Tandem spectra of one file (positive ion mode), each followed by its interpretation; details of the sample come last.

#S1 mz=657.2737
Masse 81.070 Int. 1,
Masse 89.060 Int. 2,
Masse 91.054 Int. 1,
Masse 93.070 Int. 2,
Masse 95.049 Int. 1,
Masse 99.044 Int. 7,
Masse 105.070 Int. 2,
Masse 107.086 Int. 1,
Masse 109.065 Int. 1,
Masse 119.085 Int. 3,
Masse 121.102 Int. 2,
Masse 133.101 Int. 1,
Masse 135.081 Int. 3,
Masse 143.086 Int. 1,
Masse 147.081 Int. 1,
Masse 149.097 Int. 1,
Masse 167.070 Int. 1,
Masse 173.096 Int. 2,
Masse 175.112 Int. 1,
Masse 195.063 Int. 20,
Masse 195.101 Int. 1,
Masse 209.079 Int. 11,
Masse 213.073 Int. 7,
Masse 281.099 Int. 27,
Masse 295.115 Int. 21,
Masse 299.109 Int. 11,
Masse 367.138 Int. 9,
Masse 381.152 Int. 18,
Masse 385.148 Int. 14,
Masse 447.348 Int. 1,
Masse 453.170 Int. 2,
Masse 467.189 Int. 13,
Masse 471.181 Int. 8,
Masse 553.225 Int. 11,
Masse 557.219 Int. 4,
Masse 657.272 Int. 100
Likely formula C29H46O15 ([M+Na]+, ion C29H46NaO15+). Class: Carboxylic acids and derivatives. Estimated probability 0.97. It comes off at 9.7 min.
Fragment ions: 81.070 = C6H9+; 89.060 = C4H9O2+; 91.054 = C7H7+; 93.070 = C7H9+; 95.049 = C6H7O+; 99.044 = C5H7O2+; 105.070 = C8H9+; 107.086 = C8H11+; 109.065 = C7H9O+; 119.085 = C9H11+; 121.102 = C9H13+; 133.101 = C10H13+; 135.081 = C9H11O+; 143.086 = C11H11+; 147.081 = C10H11O+; 149.097 = C10H13O+; 167.070 = C9H11O3+; 173.096 = C12H13O+; 175.112 = C12H15O+; 195.063 = C8H12NaO4+; 195.101 = C11H15O3+; 209.079 = C9H14NaO4+; 213.073 = C8H14NaO5+; 281.099 = C12H18NaO6+; 295.115 = C13H20NaO6+; 381.152 = C17H26NaO8+; 385.148 = C16H26NaO9+; 467.189 = C21H32NaO10+ (loss of C8H14O5); 553.225 = C25H38NaO12+ (loss of C4H8O3); 657.272 = C29H46NaO15+ (precursor)
Ranked candidates for C29H46O15 [M+Na]+: COC(=O)CC(C)OC(=O)CC(C)OC(=O)CC(C)OC(=O)CC(C)OC(=O)CC(C)OC(=O)CC(C)OC(=O)CC(C)O (in silico) (18%); not listed (82%)

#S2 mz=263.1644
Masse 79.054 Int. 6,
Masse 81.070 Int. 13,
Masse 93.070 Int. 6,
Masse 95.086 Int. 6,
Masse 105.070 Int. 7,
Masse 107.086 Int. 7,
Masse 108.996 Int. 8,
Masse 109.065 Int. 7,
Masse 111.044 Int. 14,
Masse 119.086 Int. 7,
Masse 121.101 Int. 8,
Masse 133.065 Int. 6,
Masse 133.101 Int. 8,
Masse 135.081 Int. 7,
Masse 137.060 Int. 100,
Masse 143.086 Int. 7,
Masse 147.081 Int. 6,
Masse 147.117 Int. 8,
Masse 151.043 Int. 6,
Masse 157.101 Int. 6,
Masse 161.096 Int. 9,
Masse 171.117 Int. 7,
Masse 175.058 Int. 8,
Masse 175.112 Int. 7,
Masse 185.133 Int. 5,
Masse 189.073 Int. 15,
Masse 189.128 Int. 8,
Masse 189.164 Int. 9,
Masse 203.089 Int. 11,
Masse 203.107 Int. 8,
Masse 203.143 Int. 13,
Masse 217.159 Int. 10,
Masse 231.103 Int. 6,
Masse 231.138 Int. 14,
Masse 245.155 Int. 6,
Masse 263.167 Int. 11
Ion formula C16H23O3+; adduct and structure open. Estimated probability 1.00. It comes off at 9.7 min.
Fragment ions: 79.054 = C6H7+ (loss of C10H16O3); 81.070 = C6H9+ (loss of C10H14O3); 93.070 = C7H9+ (loss of C9H14O3); 95.086 = C7H11+ (loss of C9H12O3); 105.070 = C8H9+ (loss of C8H14O3); 107.086 = C8H11+ (loss of C8H12O3); 109.065 = C7H9O+ (loss of C9H14O2); 111.044 = C6H7O2+ (loss of C10H16O); 119.086 = C9H11+ (loss of C7H12O3); 121.101 = C9H13+ (loss of C7H10O3); 133.065 = C9H9O+ (loss of C7H14O2); 133.101 = C10H13+ (loss of C6H10O3); 135.081 = C9H11O+ (loss of C7H12O2); 137.060 = C8H9O2+ (loss of C8H14O); 143.086 = C11H11+ (loss of C5H12O3); 147.081 = C10H11O+ (loss of C6H12O2); 147.117 = C11H15+ (loss of C5H8O3); 157.101 = C12H13+ (loss of C4H10O3); 161.096 = C11H13O+ (loss of C5H10O2); 171.117 = C13H15+ (loss of C3H8O3); 175.112 = C12H15O+ (loss of C4H8O2); 185.133 = C14H17+ (loss of C2H6O3); 189.128 = C13H17O+ (loss of C3H6O2); 189.164 = C14H21+ (loss of C2H2O3); 203.107 = C13H15O2+ (loss of C3H8O); 203.143 = C14H19O+ (loss of C2H4O2); 217.159 = C15H21O+ (loss of CH2O2); 231.138 = C15H19O2+ (loss of CH4O); 263.167 = C16H23O3+ (precursor)

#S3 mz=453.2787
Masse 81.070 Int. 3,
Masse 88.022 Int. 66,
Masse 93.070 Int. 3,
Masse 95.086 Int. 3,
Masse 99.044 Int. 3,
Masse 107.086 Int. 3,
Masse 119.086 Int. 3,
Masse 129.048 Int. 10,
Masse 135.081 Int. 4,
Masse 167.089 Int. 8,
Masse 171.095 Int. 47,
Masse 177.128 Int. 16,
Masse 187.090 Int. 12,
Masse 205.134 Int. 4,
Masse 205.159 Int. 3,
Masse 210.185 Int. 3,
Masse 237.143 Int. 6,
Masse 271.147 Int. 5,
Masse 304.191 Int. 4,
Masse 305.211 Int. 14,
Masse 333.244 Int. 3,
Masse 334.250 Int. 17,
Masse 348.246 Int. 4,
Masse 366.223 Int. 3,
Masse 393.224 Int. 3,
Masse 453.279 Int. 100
Ion C24H41N2O4S+; neutral C24H40N2O4S, RDBE 6; structure open. It comes off at 9.8 min.
Fragment ions: 81.070 = C6H9+; 88.022 = C3H6NS+; 93.070 = C7H9+; 95.086 = C7H11+; 99.044 = C5H7O2+; 107.086 = C8H11+; 119.086 = C9H11+; 129.048 = C5H9N2S+; 135.081 = C9H11O+; 167.089 = C10H15S+; 171.095 = C8H15N2S+; 177.128 = C12H17O+; 187.090 = C8H15N2OS+; 205.134 = C12H17N2O+; 205.159 = C14H21O+; 210.185 = C13H24NO+; 237.143 = C13H21N2S+; 271.147 = C13H23N2O2S+ (loss of C11H18O2); 304.191 = C18H26NO3+ (loss of C6H15NOS); 305.211 = C19H29O3+ (loss of C5H12N2OS); 334.250 = C21H34O3+•; 453.279 = C24H41N2O4S+ (precursor)

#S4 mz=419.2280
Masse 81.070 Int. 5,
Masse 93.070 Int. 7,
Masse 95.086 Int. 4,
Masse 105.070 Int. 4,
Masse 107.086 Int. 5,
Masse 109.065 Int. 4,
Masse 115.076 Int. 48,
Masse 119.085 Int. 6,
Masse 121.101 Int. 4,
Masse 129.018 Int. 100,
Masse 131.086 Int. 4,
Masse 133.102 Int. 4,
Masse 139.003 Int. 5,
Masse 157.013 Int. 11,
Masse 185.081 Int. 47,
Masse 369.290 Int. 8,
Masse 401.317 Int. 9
Likely formula C20H34O9 ([M+H]+, ion C20H35O9+). Estimated probability 0.94. It comes off at 9.9 min.
Fragment ions: 81.070 = C6H9+; 93.070 = C7H9+; 95.086 = C7H11+; 105.070 = C8H9+; 107.086 = C8H11+; 109.065 = C7H9O+; 115.076 = C6H11O2+; 119.085 = C9H11+; 121.101 = C9H13+; 129.018 = C5H5O4+; 131.086 = C10H11+; 133.102 = C10H13+; 157.013 = C6H5O5+; 185.081 = C9H13O4+
Ranked candidates for C20H34O9 [M+H]+: CCCCOC(=O)COC(=O)CC(O)(CC(=O)OCCCC)C(=O)OCCCC (9%); CCCCOC(=O)COC(=O)C(O)(CC(=O)OCCCC)CC(=O)OCCCC (7%); not listed (84%)

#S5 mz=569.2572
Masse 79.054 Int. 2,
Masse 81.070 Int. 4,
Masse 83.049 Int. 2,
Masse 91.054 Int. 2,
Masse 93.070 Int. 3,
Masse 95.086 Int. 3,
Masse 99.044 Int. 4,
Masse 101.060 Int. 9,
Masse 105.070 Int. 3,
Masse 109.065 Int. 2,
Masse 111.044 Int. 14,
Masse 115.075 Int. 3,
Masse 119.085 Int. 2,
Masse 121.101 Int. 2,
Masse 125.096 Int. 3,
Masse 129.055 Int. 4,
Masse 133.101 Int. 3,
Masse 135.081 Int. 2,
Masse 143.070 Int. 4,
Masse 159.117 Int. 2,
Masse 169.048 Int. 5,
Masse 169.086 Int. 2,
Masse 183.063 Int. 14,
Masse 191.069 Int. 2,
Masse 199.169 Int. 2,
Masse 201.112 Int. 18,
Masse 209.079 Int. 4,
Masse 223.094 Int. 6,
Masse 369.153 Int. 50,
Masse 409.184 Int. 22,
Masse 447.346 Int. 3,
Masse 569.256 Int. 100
Likely formula C26H42O12 ([M+Na]+, ion C26H42NaO12+). Class: Carboxylic acids and derivatives. Estimated probability 0.97. It comes off at 10.0 min.
Fragment ions: 79.054 = C6H7+; 81.070 = C6H9+; 83.049 = C5H7O+; 91.054 = C7H7+; 93.070 = C7H9+; 95.086 = C7H11+; 99.044 = C5H7O2+; 101.060 = C5H9O2+; 105.070 = C8H9+; 109.065 = C7H9O+; 111.044 = C6H7O2+; 115.075 = C6H11O2+; 119.085 = C9H11+; 121.101 = C9H13+; 125.096 = C8H13O+; 129.055 = C6H9O3+; 133.101 = C10H13+; 135.081 = C9H11O+; 143.070 = C7H11O3+; 159.117 = C12H15+; 169.048 = C6H10NaO4+; 169.086 = C9H13O3+; 183.063 = C7H12NaO4+; 199.169 = C12H23O2+; 201.112 = C10H17O4+; 209.079 = C9H14NaO4+; 223.094 = C10H16NaO4+; 369.153 = C16H26NaO8+; 409.184 = C19H30NaO8+ (loss of C7H12O4); 569.256 = C26H42NaO12+ (precursor)

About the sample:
Source given for the study: environmental samples
MS platform: Q Exactive
Material: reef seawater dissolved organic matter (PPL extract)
Extract: solid-phase extraction (PPL)
Setting: coral reef, Moorea
Dataset: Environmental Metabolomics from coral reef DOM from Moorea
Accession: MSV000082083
